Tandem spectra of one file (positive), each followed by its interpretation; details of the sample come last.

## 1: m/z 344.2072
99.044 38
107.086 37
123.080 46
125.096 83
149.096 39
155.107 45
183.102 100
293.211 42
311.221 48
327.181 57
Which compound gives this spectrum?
Ion formula C17H30NO6+; adduct and structure open. RT = 3.6 min.
Peaks:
- 99.044 C5H7O2+
- 107.086 C8H11+
- 123.080 C8H11O+
- 125.096 C8H13O+
- 149.096 C10H13O+
- 155.107 C9H15O2+
- 183.102 C10H15O3+
- 327.181 C17H27O6+ (loss of NH3)

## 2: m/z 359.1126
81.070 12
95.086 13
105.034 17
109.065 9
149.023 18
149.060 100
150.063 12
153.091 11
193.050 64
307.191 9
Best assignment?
C19H19O7+; most likely C19H18O7 as [M+H]+. No structure assigned. Class: Benzene and substituted derivatives. RT = 4.3 min.
Peaks:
- 81.070 C6H9+
- 95.086 C7H11+
- 105.034 C7H5O+
- 109.065 C7H9O+
- 149.023 C8H5O3+
- 149.060 C9H9O2+
- 153.091 C9H13O2+
- 193.050 C10H9O4+

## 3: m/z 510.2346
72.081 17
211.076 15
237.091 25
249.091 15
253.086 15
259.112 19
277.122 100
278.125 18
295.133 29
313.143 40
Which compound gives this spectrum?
C25H36NO10+; most likely C25H32O10 as [M+NH4]+. No structure assigned. RT = 2.6 min.
Peaks:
- 211.076 C14H11O2+
- 237.091 C16H13O2+
- 249.091 C17H13O2+
- 253.086 C16H13O3+
- 259.112 C19H15O+
- 277.122 C19H17O2+
- 313.143 C19H21O4+

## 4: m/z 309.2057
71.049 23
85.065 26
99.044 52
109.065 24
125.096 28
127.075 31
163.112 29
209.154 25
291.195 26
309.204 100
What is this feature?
Not annotated. RT = 3.7 min

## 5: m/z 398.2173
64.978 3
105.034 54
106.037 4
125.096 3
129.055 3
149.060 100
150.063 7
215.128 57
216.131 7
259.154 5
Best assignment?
C20H32NO7+; most likely C20H28O7 as [M+NH4]+. No structure assigned. Class: Benzene and substituted derivatives. RT = 4.6 min.
Peaks:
- 105.034 C7H5O+
- 149.060 C9H9O2+
- 215.128 C11H19O4+
- 259.154 C13H23O5+
Structure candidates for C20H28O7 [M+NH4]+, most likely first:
- O=C(O)CCCCCCCC(=O)OCCOCCOC(=O)c1ccccc1 (in silico), p=0.14
- not listed, p=0.86

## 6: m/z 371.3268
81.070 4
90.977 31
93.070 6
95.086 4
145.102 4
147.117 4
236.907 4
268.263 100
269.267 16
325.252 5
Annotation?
Ion formula C21H43N2O3+; adduct and structure open. RT = 4.7 min.
Peaks:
- 93.070 C7H9+
- 268.263 C17H34NO+

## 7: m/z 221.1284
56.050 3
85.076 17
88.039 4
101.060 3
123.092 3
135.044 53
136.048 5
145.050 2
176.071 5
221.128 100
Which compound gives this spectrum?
C12H17N2O2+; most likely C12H16N2O2 as [M+H]+. No structure assigned. Class: Benzene and substituted derivatives. RT = 0.4 min.
Peaks:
- 56.050 C3H6N+
- 85.076 C4H9N2+
- 88.039 C3H6NO2+
- 101.060 C5H9O2+
- 123.092 C7H11N2+ (loss of C5H6O2)
- 135.044 C8H7O2+ (loss of C4H10N2)
- 176.071 C10H10NO2+ (loss of C2H7N)
- 221.128 C12H17N2O2+ (precursor)
Structure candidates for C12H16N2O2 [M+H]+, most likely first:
- 3-(piperazin-1-ylmethyl)benzoic acid, O=C(O)c1cccc(CN2CCNCC2)c1, p=0.49
- not listed, p=0.51

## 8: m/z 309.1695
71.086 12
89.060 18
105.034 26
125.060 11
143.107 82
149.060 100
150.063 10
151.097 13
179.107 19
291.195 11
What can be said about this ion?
C17H25O5+; most likely C17H24O5 as [M+H]+. No structure assigned. Class: Benzene and substituted derivatives. RT = 5.4 min.
Peaks:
- 71.086 C5H11+
- 105.034 C7H5O+
- 125.060 C7H9O2+
- 143.107 C8H15O2+
- 149.060 C9H9O2+
- 151.097 C6H15O4+
- 179.107 C11H15O2+
Structure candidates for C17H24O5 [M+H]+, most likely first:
- 2-(2-hexanoyloxyethoxy)ethyl benzoate, CCCCCC(=O)OCCOCCOC(=O)c1ccccc1, p=0.26
- not listed, p=0.74

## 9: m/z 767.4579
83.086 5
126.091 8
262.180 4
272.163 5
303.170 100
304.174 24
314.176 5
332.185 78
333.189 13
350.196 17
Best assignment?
Unknown. RT = 4.2 min

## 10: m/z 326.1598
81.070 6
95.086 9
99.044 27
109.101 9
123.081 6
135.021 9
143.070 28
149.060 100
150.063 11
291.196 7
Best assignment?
C16H24NO6+; most likely C16H20O6 as [M+NH4]+. No structure assigned. Class: Benzene and substituted derivatives. RT = 4.1 min.
Peaks:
- 81.070 C6H9+
- 95.086 C7H11+
- 99.044 C5H7O2+
- 109.101 C8H13+
- 123.081 C8H11O+
- 143.070 C7H11O3+
- 149.060 C9H9O2+
Structure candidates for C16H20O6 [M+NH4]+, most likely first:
- CC(=O)CCC(=O)OCCOCCOC(=O)c1ccccc1 (in silico), p=0.14
- not listed, p=0.86

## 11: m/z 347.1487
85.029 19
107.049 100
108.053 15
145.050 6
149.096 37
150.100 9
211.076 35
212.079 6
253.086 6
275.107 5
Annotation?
C19H23O6+; most likely C19H22O6 as [M+H]+. No structure assigned. RT = 2.5 min.
Peaks:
- 85.029 C4H5O2+
- 107.049 C7H7O+
- 145.050 C6H9O4+
- 149.096 C10H13O+
- 211.076 C14H11O2+
- 253.086 C16H13O3+ (loss of C3H10O3)
- 275.107 C19H15O2+ (loss of H8O4)

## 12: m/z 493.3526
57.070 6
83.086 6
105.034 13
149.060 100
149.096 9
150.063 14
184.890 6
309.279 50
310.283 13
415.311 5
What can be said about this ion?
C29H49O6+; most likely C29H48O6 as [M+H]+. No structure assigned. RT = 7.0 min.
Peaks:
- 57.070 C4H9+
- 83.086 C6H11+
- 105.034 C7H5O+
- 149.060 C9H9O2+
- 149.096 C10H13O+
- 309.279 C20H37O2+
Structure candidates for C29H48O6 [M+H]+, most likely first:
- CCCCCCC(O)CCCCCCCCCCC(=O)OCCOCCOC(=O)c1ccccc1 (in silico), p=0.20
- not listed, p=0.80

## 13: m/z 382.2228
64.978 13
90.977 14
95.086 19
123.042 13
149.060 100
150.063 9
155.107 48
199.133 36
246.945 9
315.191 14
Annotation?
C20H32NO6+; most likely C20H28O6 as [M+NH4]+. No structure assigned. Class: Benzene and substituted derivatives. RT = 5.4 min.
Peaks:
- 95.086 C7H11+
- 149.060 C9H9O2+
- 155.107 C9H15O2+
- 199.133 C11H19O3+

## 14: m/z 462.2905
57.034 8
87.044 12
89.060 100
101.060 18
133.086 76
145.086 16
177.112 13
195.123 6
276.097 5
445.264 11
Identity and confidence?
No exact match. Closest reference: undecaethylene glycol, OCCOCCOCCOCCOCCOCCOCCOCCOCCOCCOCCO ([M+NH4]+ 520.3328), shifted by -58.0419 (-C3H6O). (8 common, 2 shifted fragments) That gives C19H40O11 ([M+NH4]+). The scaffold is a hypothesis. RT = 2.4 min.
Peaks:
- 87.044 C4H7O2+
- 89.060 C4H9O2+
- 133.086 C6H13O3+
- 177.112 C8H17O4+
- 445.264 C19H41O11+ (loss of NH3)

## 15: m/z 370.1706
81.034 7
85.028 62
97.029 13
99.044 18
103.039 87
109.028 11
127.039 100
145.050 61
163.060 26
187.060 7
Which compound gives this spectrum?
C14H28NO10+; most likely C14H24O10 as [M+NH4]+. No structure assigned. Class: Saccharolipids. RT = 1.1 min.
Peaks:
- 81.034 C5H5O+
- 85.028 C4H5O2+
- 97.029 C5H5O2+
- 99.044 C5H7O2+
- 103.039 C4H7O3+
- 109.028 C6H5O2+
- 127.039 C6H7O3+
- 145.050 C6H9O4+
- 163.060 C6H11O5+
- 187.060 C8H11O5+
Structure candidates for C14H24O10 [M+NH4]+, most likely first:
- CCOC1OC(COC(=O)CC(C)(O)CC(=O)O)C(O)C(O)C1O, p=0.23
- CCOC1OC(CO)C(OC(=O)CC(C)(O)CC(=O)O)C(O)C1O, p=0.07
- not listed, p=0.70

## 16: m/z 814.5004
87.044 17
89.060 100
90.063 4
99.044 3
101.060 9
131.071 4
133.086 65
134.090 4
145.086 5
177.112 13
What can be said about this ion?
C35H76NO19+; most likely C35H72O19 as [M+NH4]+. No structure assigned. RT = 2.9 min.
Peaks:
- 87.044 C4H7O2+
- 89.060 C4H9O2+
- 101.060 C5H9O2+
- 133.086 C6H13O3+
- 145.086 C7H13O3+
- 177.112 C8H17O4+
Structure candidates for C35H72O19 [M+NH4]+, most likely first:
- OCCOCCOCCOCCOCCOCCOCCOCCOCCOCCOCCOCCOCCOCCOCCOCCOCC(O)CO (in silico), p=0.08
- OCCOCCOCCOCCOCC(COCCOCCOCCO)(COCCOCCOCCOCCO)COCCOCCOCCOCCO, p=0.05
- not listed, p=0.87

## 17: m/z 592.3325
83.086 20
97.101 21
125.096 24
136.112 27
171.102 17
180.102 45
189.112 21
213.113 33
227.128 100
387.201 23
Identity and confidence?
Ion formula C28H50NO12+; adduct and structure open. RT = 4.5 min.
Peaks:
- 83.086 C6H11+
- 97.101 C7H13+
- 125.096 C8H13O+
- 171.102 C9H15O3+
- 180.102 C10H14NO2+
- 189.112 C9H17O4+
- 213.113 C11H17O4+
- 227.128 C12H19O4+
- 387.201 C19H31O8+

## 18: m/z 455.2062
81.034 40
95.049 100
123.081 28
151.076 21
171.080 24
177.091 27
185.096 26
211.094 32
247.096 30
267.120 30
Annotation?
Ion formula C26H31O7+; adduct and structure open. RT = 4.0 min.
Peaks:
- 81.034 C5H5O+
- 95.049 C6H7O+
- 123.081 C8H11O+
- 151.076 C9H11O2+
- 171.080 C12H11O+
- 177.091 C11H13O2+
- 185.096 C13H13O+
- 247.096 C14H15O4+
Structure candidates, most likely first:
- C=C1C(C2C=CC(=O)OC(C)(C)C2CC(=O)OC)CCC2(C)C(c3ccoc3)OC(=O)CC12O as [M+H-H2O]+, p=0.05
- CC1(C)C(=O)C=C2OC3(C)C45CC(=O)OC(c6ccoc6)C4(C)CCC35C2(C)C1CC(=O)O as [M+H]+ (in silico), p=0.05
- COC(=O)C(O)C1C(C)(C)OC(=O)CC2OC34CC(=O)OC(c5ccoc5)C3(C)CCC(C4)C21C as [M+H-2H2O]+, p=0.03
- not listed, p=0.87

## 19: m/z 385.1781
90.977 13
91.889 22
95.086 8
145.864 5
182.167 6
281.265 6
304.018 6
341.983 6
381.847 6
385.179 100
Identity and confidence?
No annotation. RT = 6.2 min

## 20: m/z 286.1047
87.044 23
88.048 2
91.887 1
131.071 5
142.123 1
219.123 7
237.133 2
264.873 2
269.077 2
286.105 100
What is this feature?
Ion formula C14H17NNaO4+; adduct and structure open. This ion alone may not settle the call. RT = 1.4 min.
Peaks:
- 87.044 C4H7O2+
- 131.071 C6H11O3+
- 286.105 C14H17NNaO4+ (precursor)

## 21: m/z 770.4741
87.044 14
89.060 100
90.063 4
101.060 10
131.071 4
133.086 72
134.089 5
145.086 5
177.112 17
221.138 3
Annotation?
C33H72NO18+; most likely C33H68O18 as [M+NH4]+. No structure assigned. RT = 2.9 min.
Peaks:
- 87.044 C4H7O2+
- 89.060 C4H9O2+
- 101.060 C5H9O2+
- 133.086 C6H13O3+
- 145.086 C7H13O3+
- 177.112 C8H17O4+
Structure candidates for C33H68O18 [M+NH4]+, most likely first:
- OCCOCCOCCOCCOCCOCC(COCCOCCOCCOCCOCCO)OCCOCCOCCOCCOCCO, p=0.13
- not listed, p=0.87

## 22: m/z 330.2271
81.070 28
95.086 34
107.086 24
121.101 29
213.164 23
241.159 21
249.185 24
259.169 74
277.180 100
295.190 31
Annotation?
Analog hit: alprostadil | CCCCCC(O)C=CC1C(O)CC(=O)C1CCCCCCC(=O)O | [M+NH4]+ | delta -42.0470 | -C3H6. (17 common, 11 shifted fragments) Formula C17H28O5, [M+NH4]+. The scaffold is a hypothesis. RT = 4.2 min.
Peaks:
- 81.070 C6H9+
- 95.086 C7H11+
- 121.101 C9H13+
- 213.164 C16H21+
- 241.159 C17H21O+ (loss of H11NO4)
- 249.185 C16H25O2+ (loss of CH7NO3)
- 259.169 C17H23O2+ (loss of H9NO3)
- 277.180 C17H25O3+ (loss of 2 H2O + NH3)
- 295.190 C17H27O4+ (loss of H2O + NH3)

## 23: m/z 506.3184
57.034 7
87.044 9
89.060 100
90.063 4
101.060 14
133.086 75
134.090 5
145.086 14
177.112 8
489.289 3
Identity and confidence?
Level 3: related to the [M+NH4]+ ion of undecaethylene glycol, OCCOCCOCCOCCOCCOCCOCCOCCOCCOCCOCCO, with -CH2 (-14.0157 Da). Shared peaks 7, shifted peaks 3. So [M+NH4]+ of C21H44O12. Probably one CH2 fewer (demethylated form or lower homolog); the site is not known. The scaffold is a hypothesis. RT = 2.5 min.
Peaks:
- 87.044 C4H7O2+
- 89.060 C4H9O2+
- 133.086 C6H13O3+
- 177.112 C8H17O4+
